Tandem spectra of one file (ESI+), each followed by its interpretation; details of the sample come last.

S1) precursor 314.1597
strong (>30%): 121.064 [C8H9O+] 314.159 [C15H24NO6+ (precursor)]
medium (5-30%): 122.065 152.106 [C9H14NO+]
weak (<5%): 91.039 91.052 93.065 106.051 123.071 127.040 143.057 144.102 [C7H14NO2+] 145.106 146.074 148.045 149.056 154.055 161.059 200.940 244.957 265.078 267.908 309.907
Call: Composition C15H24NO6+; not identified further. RT 21 s.

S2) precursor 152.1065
strong (>30%): 121.064 [C8H9O+ loss of CH5N] 152.106 [C9H14NO+ (precursor)]
weak (<5%): 93.067 96.935 103.054 109.071 123.040 130.016
Call: Composition C9H14NO+; not identified further. RT 33 s.

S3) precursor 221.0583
strong (>30%): 186.089 221.059 [C10H10ClN4+ (precursor)]
medium (5-30%): 185.082 [C10H9N4+ loss of HCl] 187.091
weak (<5%): 107.061 108.067 134.076 142.052 156.066 159.075 169.060 170.075 184.062 211.935
Call: C10H10ClN4+; most likely C10H9ClN4 as [M+H]+. No structure assigned. RT 77 s.
Possible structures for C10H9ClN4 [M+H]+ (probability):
- 4-N-(6-chloropyridazin-3-yl)benzene-1,4-diamine, Nc1ccc(Nc2ccc(Cl)nn2)cc1, p=29%
- 4-N-(5-chloropyrimidin-2-yl)benzene-1,4-diamine, Nc1ccc(Nc2ncc(Cl)cn2)cc1, p=4%
- Nc1ccc(Nc2nccc(Cl)n2)cc1 (in silico), p=3%
- other, p=64%

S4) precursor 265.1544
strong (>30%): 177.054 [C10H9O3+ feruloyl acylium] 265.154 [C14H21N2O3+ (precursor)]
medium (5-30%): 89.106 [C4H13N2+ (piece *NCCCCN)] 145.027 [C9H5O2+] 178.057 248.127 [C14H18NO3+ loss of NH3]
weak (<5%): 105.032 [C7H5O+] 115.087 [C5H11N2O+ (piece *C(=O)NCCCCN)] 117.032 [C8H5O+] 146.029 149.060 [C9H9O2+ (piece *C=Cc1ccc(O)c(OC)c1)] 179.057 249.130 261.132
Call: [M+H]+ of Feruloylputrescine (C14H20N2O3); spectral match. COc1cc(C=CC(=O)NCCCCN)ccc1O. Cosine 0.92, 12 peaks. RT 81 s.

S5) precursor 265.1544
strong (>30%): 177.054 [C10H9O3+ feruloyl acylium] 265.154 [C14H21N2O3+ (precursor)]
medium (5-30%): 145.028 [C9H5O2+] 178.057 248.129 [C14H18NO3+ loss of NH3]
weak (<5%): 89.107 [C4H13N2+ (piece *NCCCCN)] 115.086 [C5H11N2O+ (piece *C(=O)NCCCCN)] 117.033 [C8H5O+] 149.059 [C9H9O2+ (piece *C=Cc1ccc(O)c(OC)c1)] 249.131
Call: Neutral formula C14H20N2O3 ([M+H]+); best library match Feruloylputrescine, SMILES COc1cc(C=CC(=O)NCCCCN)ccc1O. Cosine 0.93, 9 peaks. RT 89 s.

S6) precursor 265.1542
strong (>30%): 177.054 [C10H9O3+ feruloyl acylium] 265.154 [C14H21N2O3+ (precursor)]
medium (5-30%): 145.028 [C9H5O2+] 178.058 248.128 [C14H18NO3+ loss of NH3]
weak (<5%): 89.107 [C4H13N2+ (piece *NCCCCN)] 115.086 [C5H11N2O+ (piece *C(=O)NCCCCN)] 117.033 [C8H5O+] 146.031 149.060 [C9H9O2+ (piece *C=Cc1ccc(O)c(OC)c1)] 249.132
Call: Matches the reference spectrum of Feruloylputrescine. Formula C14H20N2O3, ion [M+H]+, structure COc1cc(C=CC(=O)NCCCCN)ccc1O. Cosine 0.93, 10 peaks. RT 90 s.

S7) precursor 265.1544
strong (>30%): 177.054 [C10H9O3+ feruloyl acylium] 265.154 [C14H21N2O3+ (precursor)]
medium (5-30%): 145.028 [C9H5O2+] 178.058 248.127 [C14H18NO3+ loss of NH3]
weak (<5%): 89.107 105.030 115.085 117.032 146.031 149.056 179.060
Call: C14H20N2O3, seen as [M+H]+; assigned to Feruloylputrescine, COc1cc(C=CC(=O)NCCCCN)ccc1O. RT 91 s.
Possible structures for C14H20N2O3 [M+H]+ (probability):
- Feruloylputrescine, COc1cc(C=CC(=O)NCCCCN)ccc1O, p=99%
- other, p=1%

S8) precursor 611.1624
strong (>30%): 311.057 [C17H11O6+] 323.051 341.065 [C18H13O7+] 353.065 [C19H13O7+] 395.085 455.098 473.109 593.148 [C27H29O15+ loss of H2O] 611.160 [C27H31O16+ (precursor)]
medium (5-30%): 231.033 [C5H11O10+] 233.059 [C16H9O2+] 310.045 335.051 [C19H11O6+] 337.070 [C19H13O6+] 351.082 [C20H15O6+] 363.078 [C10H19O14+] 365.069 [C13H17O12+] 367.083 369.086 [C9H21O15+] 371.073 [C19H15O8+] 389.061 391.100 [C19H19O9+] 394.072 407.079 [C15H19O13+] 408.064 419.072 426.094 437.100 443.099 473.157 474.101 491.118 [C23H23O12+] 497.110 527.116 [C26H23O12+ loss of CH8O4] 545.140 575.142 [C27H27O14+ loss of 2 H2O]
Call: Composition C27H31O16+; not identified further. RT 100 s.

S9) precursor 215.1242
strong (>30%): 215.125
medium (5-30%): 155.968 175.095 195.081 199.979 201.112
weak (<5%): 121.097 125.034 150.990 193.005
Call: Not annotated. RT 103 s.

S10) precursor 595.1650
strong (>30%): 295.058 [C17H11O5+] 307.059 [C18H11O5+] 325.070 [C18H13O6+] 337.070 [C19H13O6+] 349.068 355.082 [C19H15O7+] 379.077 391.079 403.086 [C16H19O12+] 409.090 421.091 439.100 457.106 475.127 541.137 559.141 [C27H27O13+ loss of 2 H2O] 577.153 [C27H29O14+ loss of H2O] 595.166 [C27H31O15+ (precursor)]
medium (5-30%): 294.056 296.059 297.078 308.063 309.077 [C18H13O5+] 313.075 321.074 [C19H13O5+] 326.077 338.073 351.089 [C13H19O11+] 361.074 [C14H17O11+] 365.100 [C21H17O6+] 393.101 427.102 [C22H19O9+] 458.117 481.122 560.151 578.159
Call: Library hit: Vicenin 2; C27H30O15; [M+H]+; O1C(CO)C(O)C(O)C(O)C1c1c(O)c(C2OC(CO)C(O)C(O)C2O)c(O)c2c(=O)cc(-c3ccc(O)cc3)oc12. Ambiguous: 5,7-dihydroxy-3-(4-hydroxyphenyl)-6,8-bis[3,4,5-trihydroxy-6-(hydroxymethyl)oxan-2-yl]chromen-4-one (O=c1c(-c2ccc(O)cc2)coc2c(C3OC(CO)C(O)C(O)C3O)c(O)c(C3OC(CO)C(O)C(O)C3O)c(O)c12) fits too. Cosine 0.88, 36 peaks. RT 108 s.

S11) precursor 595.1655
strong (>30%): 337.073 [C12H17O11+] 355.082 [C19H15O7+] 457.108 [C23H21O10+] 529.138 559.142 [C27H27O13+ loss of 2 H2O] 577.156 [C27H29O14+ loss of H2O] 595.164 [C27H31O15+ (precursor)]
medium (5-30%): 83.049 [C5H7O+] 163.039 [C9H7O3+] 177.035 281.085 [C10H17O9+] 295.058 [C17H11O5+] 296.065 298.084 307.059 [C18H11O5+] 313.072 [C17H13O6+] 325.017 [C13H9O10+] 325.066 325.093 [C15H17O8+] 347.081 [C10H19O13+] 349.066 377.066 379.078 391.080 393.075 421.080 439.100 458.116 475.119 [C23H23O11+] 475.150 499.122 [C25H23O11+ loss of C2H8O4] 505.127 511.111 524.128 530.163 541.125
Call: Composition C27H31O15+; not identified further. Likely class: Flavonoids. RT 111 s.

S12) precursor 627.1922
strong (>30%): 319.083 [C16H15O7+]
medium (5-30%): 85.029 [C4H5O2+] 129.053 147.064 [C6H11O4+] 149.037 152.040 153.019 195.035 201.055 [C12H9O3+] 263.057 273.073 [C15H13O5+] 281.068 301.069 [C16H13O6+] 320.087 326.067 367.080 385.090 [C20H17O8+] 395.111 409.086 429.117 [C22H21O9+] 439.113 447.135 [C15H27O15+] 451.104 [C17H23O14+] 452.103 465.146 468.189 481.139 481.307 482.148 487.122 505.126 529.162 541.130 [C27H25O12+ loss of CH10O4] 607.169 608.157 625.175
Call: C28H35O16+; most likely C28H34O16 as [M+H]+. No structure assigned. Likely class: Flavonoids. RT 113 s.
Possible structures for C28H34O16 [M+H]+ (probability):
- COc1cc(C2Oc3cc(O)cc(O)c3C(=O)C2OC2OC(COC3OC(C)C(O)C(O)C3O)C(O)C(O)C2O)ccc1O, p=45%
- COc1ccc(C2Oc3cc(OC4OC(CO)C(O)C(O)C4OC4OC(C)C(O)C(O)C4O)cc(O)c3C(=O)C2O)cc1O, p=19%
- COc1ccc(C2Oc3cc(O)cc(O)c3C(=O)C2OC2OC(COC3OC(C)C(O)C(O)C3O)C(O)C(O)C2O)cc1O, p=3%
- COc1cc(O)c(C2CC(=O)c3c(O)cc(OC4OC(COC5OC(C)C(O)C(O)C5O)C(O)C(O)C4O)cc3O2)cc1O, p=3%
- other, p=30%

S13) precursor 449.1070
strong (>30%): 299.057 300.061 329.063 [C17H13O7+] 353.071 431.095 [C21H19O10+ loss of H2O] 449.108 [C21H21O11+ (precursor)]
medium (5-30%): 86.087 123.038 140.959 148.076 179.023 231.054 233.050 [C5H13O10+] 243.015 261.032 271.041 272.067 311.054 [C17H11O6+] 313.046 313.071 [C17H13O6+] 314.069 330.070 332.050 337.229 339.079 341.070 359.064 360.082 381.913 383.068 385.091 [C20H17O8+ loss of CH2O2 + H2O] 395.066 409.963 413.085 [C21H17O9+ loss of 2 H2O] 432.101 437.088
Call: Composition C21H21O11+; not identified further. RT 126 s.

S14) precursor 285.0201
strong (>30%): 156.010 [C6H6NO2S+] 285.021 [C10H10ClN4O2S+ (precursor)]
medium (5-30%): 108.043 [C6H6NO+] 130.013
weak (<5%): 78.034 92.045 96.042 109.050 109.103 110.058 132.017 155.972 157.011 158.025 167.146 201.078 209.976 221.055 232.039 234.048 245.028 252.117 261.072 265.263
Call: C10H9ClN4O2S, seen as [M+H]+. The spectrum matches Sulfachloropyridazine, Nc1ccc(S(=O)(=O)Nc2ccc(Cl)nn2)cc1 (MSI level 2). Ambiguous: Sulfaclozine (Nc1ccc(S(=O)(=O)Nc2cncc(Cl)n2)cc1) fits too. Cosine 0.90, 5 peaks. RT 135 s.

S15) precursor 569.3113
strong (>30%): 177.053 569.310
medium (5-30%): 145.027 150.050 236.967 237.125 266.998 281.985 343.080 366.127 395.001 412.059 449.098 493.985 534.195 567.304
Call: Unassigned. RT 145 s.

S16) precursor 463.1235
strong (>30%): 313.072 [C17H13O6+] 343.082 [C18H15O7+] 445.115 [C22H21O10+ loss of H2O] 463.123 [C22H23O11+ (precursor)]
medium (5-30%): 177.056 [C10H9O3+] 298.051 301.071 [C16H13O6+] 314.075 328.055 338.076 339.089 344.087 353.102 [C20H17O6+] 367.081 [C20H15O7+ loss of C2H8O4] 379.074 381.085 397.091 [C21H17O8+ loss of CH6O3] 409.094 [C22H17O8+ loss of 3 H2O] 427.101 [C22H19O9+ loss of 2 H2O] 446.111
weak (<5%): 267.059 268.073 282.055 295.040 297.067 300.064 310.044 313.034 [C16H9O7+] 316.092 326.059 329.063 [C17H13O7+] 345.083 [C14H17O10+] 353.057 368.083 428.110 429.111
Call: Composition C22H23O11+; not identified further. RT 151 s.

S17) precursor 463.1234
strong (>30%): 313.070 [C17H13O6+] 343.079 [C18H15O7+] 367.082 [C20H15O7+ loss of C2H8O4] 397.091 [C21H17O8+ loss of CH6O3] 427.105 [C22H19O9+ loss of 2 H2O] 445.111 [C22H21O10+ loss of H2O] 463.124 [C22H23O11+ (precursor)]
medium (5-30%): 163.040 [C9H7O3+] 177.050 314.074 324.062 325.068 [C18H13O6+] 328.058 344.083 353.101 [C20H17O6+] 368.087 391.075 409.089 [C22H17O8+ loss of 3 H2O] 410.093 428.104 446.114
weak (<5%): 258.048 298.051 300.057 310.043 339.094 348.059 351.081 354.101 376.061 379.083 [C21H15O7+ loss of CH8O4] 381.102 382.095 395.003 398.090 447.116
Call: Composition C22H23O11+; not identified further. Likely class: Flavonoids. RT 152 s.

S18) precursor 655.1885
strong (>30%): 347.076 [C17H15O8+]
medium (5-30%): 85.030 105.035 129.068 145.031 170.996 177.052 215.092 [C10H15O5+] 301.041 [C8H13O12+] 309.006 [C9H9O12+] 315.048 [C16H11O7+] 327.192 [C21H27O3+] 332.037 337.082 337.107 [C20H17O5+] 341.061 348.082 387.987 390.133 392.397 425.061 509.104 [C26H21O11+] 601.165 607.137 626.060 635.159 635.373 636.117 639.102
weak (<5%): 133.091 233.040 633.468
Call: Composition C29H35O17+; not identified further. Likely class: Flavonoids. RT 159 s.

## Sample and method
Organism: Citrus sinensis
Mass spectrometer: maXis 4G
Study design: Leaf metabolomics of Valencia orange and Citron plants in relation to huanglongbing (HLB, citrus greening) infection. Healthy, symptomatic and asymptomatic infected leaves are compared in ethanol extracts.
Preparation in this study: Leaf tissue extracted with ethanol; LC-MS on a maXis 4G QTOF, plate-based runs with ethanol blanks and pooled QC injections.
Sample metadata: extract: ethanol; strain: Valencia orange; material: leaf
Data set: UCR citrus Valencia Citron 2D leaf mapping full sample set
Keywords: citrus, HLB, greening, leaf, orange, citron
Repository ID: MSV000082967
